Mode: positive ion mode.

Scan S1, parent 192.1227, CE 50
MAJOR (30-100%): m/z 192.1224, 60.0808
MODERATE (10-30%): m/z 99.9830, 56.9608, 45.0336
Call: Composition C8H18NO4+; not identified further. Confidence 0.95. RT = 4.7 min.
Assigned peaks: 192.1224 C8H18NO4+ (precursor); 60.0808 C3H10N+; 45.0336 C2H5O+

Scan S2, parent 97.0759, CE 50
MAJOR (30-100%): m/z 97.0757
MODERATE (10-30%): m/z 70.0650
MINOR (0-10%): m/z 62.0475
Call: Composition C5H9N2+; not identified further. Confidence 0.99. RT = 4.7 min.
Assigned peaks: 97.0757 C5H9N2+ (precursor); 70.0650 C4H8N+

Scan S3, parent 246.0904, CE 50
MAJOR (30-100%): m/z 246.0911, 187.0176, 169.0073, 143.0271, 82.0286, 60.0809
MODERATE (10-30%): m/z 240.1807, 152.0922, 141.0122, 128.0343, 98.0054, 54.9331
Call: Composition C9H16N3O3S+; not identified further. Likely class: Carboxylic acids and derivatives. Confidence 0.99. RT = 4.8 min.
Chance of each structure for C9H15N3O3S [M+H]+: C[N+](C)(C)C(CC1NC(=S)NC1=O)C(=O)[O-] (in silico), p=0.08; C[N+](C)(C)C(C(=O)[O-])C(O)c1c[nH]c(=S)[nH]1, p=0.06; something else, p=0.86
Assigned peaks: 246.0911 C9H16N3O3S+ (precursor); 187.0176 C6H7N2O3S+; 169.0073 C6H5N2O2S+; 143.0271 C5H7N2OS+; 141.0122 C5H5N2OS+; 128.0343 C5H6NO3+; 98.0054 C4H4NS+; 82.0286 C4H4NO+; 60.0809 C3H10N+

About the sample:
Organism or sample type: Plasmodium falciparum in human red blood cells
MS platform: Thermo Orbitrap Exploris 240
Sample: time: 12 h; strain: PfD7-GFP; dose: 41 µM; material: red blood cells; health: infected; chromatography: HILIC; Atlantis Premier BEH Z-HILIC (100 x 2.1mm, 1.7um)
Study: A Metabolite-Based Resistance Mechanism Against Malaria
